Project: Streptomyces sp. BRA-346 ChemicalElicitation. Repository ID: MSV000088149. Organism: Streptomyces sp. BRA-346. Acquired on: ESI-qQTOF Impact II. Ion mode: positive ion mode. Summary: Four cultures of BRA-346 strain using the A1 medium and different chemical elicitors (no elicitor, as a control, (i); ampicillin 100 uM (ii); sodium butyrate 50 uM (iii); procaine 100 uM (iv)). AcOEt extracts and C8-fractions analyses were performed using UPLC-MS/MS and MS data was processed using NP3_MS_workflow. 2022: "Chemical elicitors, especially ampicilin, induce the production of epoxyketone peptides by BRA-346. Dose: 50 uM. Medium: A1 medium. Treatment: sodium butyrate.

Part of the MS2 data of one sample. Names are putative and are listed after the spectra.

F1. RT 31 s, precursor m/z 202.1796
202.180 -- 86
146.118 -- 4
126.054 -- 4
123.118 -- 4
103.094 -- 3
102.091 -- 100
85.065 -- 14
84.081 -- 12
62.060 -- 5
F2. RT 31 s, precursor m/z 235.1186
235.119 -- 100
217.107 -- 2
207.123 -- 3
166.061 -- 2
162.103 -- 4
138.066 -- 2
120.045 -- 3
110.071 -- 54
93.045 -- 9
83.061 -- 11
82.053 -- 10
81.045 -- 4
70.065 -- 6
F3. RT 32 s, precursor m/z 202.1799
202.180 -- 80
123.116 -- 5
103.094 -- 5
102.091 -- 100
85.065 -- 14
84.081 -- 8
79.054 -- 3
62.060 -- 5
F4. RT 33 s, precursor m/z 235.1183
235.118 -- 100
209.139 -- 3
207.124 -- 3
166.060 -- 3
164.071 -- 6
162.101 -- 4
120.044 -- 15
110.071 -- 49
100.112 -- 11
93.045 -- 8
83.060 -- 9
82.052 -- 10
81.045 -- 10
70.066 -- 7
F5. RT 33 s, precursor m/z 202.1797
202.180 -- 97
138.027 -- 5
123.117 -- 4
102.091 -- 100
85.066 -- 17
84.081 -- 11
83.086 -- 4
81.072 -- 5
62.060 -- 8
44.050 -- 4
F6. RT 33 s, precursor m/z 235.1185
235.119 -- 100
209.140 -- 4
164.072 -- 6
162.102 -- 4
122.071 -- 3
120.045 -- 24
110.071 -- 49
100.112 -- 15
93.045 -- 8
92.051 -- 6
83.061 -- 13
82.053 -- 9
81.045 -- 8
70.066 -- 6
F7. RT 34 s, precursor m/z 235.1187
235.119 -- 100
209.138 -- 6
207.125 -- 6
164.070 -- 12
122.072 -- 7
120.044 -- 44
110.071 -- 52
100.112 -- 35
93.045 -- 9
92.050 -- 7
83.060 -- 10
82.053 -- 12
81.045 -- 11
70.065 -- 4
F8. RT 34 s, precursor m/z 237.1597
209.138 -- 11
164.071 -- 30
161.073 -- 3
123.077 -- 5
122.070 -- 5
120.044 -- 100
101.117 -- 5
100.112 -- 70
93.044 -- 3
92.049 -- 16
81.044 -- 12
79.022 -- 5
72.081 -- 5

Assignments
F1 (202.1796): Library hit: 4-Hydroxy-1-(2-hydroxyethyl)-2,2,6,6-tetramethylpiperidine; C11H23NO2; [M+H]+; CC1(C)CC(O)CC(C)(C)N1CCO.
Annotated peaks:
- 202.180 = C11H24NO2+ precursor
- 146.118 = C7H16NO2+ (C4H8 lost)
- 102.091 = C5H12NO+
- 85.065 = C5H9O+
- 84.081 = C5H10N+ tetrahydropyridinium (piperidine type)
- 62.060 = C2H8NO+
F2 (235.1186): [M+H]+ of Cyclo(his-pro) (C11H14N4O2); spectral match. O=C1NC(Cc2cnc[nH]2)C(=O)N2CCCC12.
Annotated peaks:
- 235.119 = C11H15N4O2+ precursor
- 207.123 = C10H15N4O+ (CO lost)
- 166.061 = C7H8N3O2+ (C4H7N lost)
- 162.103 = C9H12N3+ (C2H3NO2 lost)
- 138.066 = C6H8N3O+ (C5H7NO lost)
- 110.071 = C5H8N3+
- 93.045 = C5H5N2+
- 83.061 = C4H7N2+
- 81.045 = C4H5N2+
- 70.065 = C4H8N+
F3 (202.1799): Level 2: 4-Hydroxy-1-(2-hydroxyethyl)-2,2,6,6-tetramethylpiperidine | C11H23NO2 | [M+H]+ | OC1CC(C)(C)N(CCO)C(C)(C)C1.
Annotated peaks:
- 202.180 = C11H24NO2+ precursor
- 123.116 = C9H15+ (C2H9NO2 lost)
- 102.091 = C5H12NO+
- 85.065 = C5H9O+
- 84.081 = C5H10N+ tetrahydropyridinium (piperidine type)
F4 (235.1183): Level 3: C11H14N4O2 | [M+H]+ | Cyclo(his-pro) or isomer | O=C1NC(Cc2cnc[nH]2)C(=O)N2CCCC12.
Annotated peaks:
- 235.118 = C11H15N4O2+ precursor
- 207.124 = C10H15N4O+ (CO lost)
- 166.060 = C7H8N3O2+ (C4H7N lost)
- 110.071 = C5H8N3+
- 93.045 = C5H5N2+
- 83.060 = C4H7N2+
- 81.045 = C4H5N2+
- 70.066 = C4H8N+
F5 (202.1797): [M+H]+, C11H23NO2, CC1(C)CC(O)CC(C)(C)N1CCO, 4-Hydroxy-1-(2-hydroxyethyl)-2,2,6,6-tetramethylpiperidine [level 2].
Annotated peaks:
- 202.180 = C11H24NO2+ precursor
- 123.117 = C9H15+ (C2H9NO2 lost)
- 102.091 = C5H12NO+
- 85.066 = C5H9O+
- 84.081 = C5H10N+ tetrahydropyridinium (piperidine type)
- 83.086 = C6H11+
- 62.060 = C2H8NO+
F6 (235.1185): C11H14N4O2, [M+H]+: Cyclo(his-pro) or an isomer (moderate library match). O=C1NC(Cc2cnc[nH]2)C(=O)N2CCCC12.
Annotated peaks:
- 235.119 = C11H15N4O2+ precursor
- 162.102 = C9H12N3+ (C2H3NO2 lost)
- 110.071 = C5H8N3+
- 93.045 = C5H5N2+
- 83.061 = C4H7N2+
- 81.045 = C4H5N2+
- 70.066 = C4H8N+
F7 (235.1187): Composition C11H15N4O2+; not identified further.
Annotated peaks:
- 235.119 = C11H15N4O2+ precursor
- 207.125 = C10H15N4O+ (CO lost)
- 164.070 = C9H10NO2+ (C2H5N3 lost)
- 122.072 = C6H8N3+
- 120.044 = C7H6NO+
- 110.071 = C5H8N3+
- 93.045 = C5H5N2+
- 92.050 = C6H6N+
- 83.060 = C4H7N2+
- 81.045 = C4H5N2+
- 70.065 = C4H8N+
F8 (237.1597): Procaine, C13H20N2O2, [M+H]+, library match (level 2). SMILES CCN(CC)CCOC(=O)c1ccc(N)cc1.
Annotated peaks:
- 164.071 = C9H10NO2+ (*CCOC(=O)c1ccc(N)cc1)
- 120.044 = C7H6NO+ (*C(=O)c1ccc(N)cc1)
- 100.112 = C6H14N+
- 92.049 = C6H6N+
- 72.081 = C4H10N+ (*N(CC)CC)
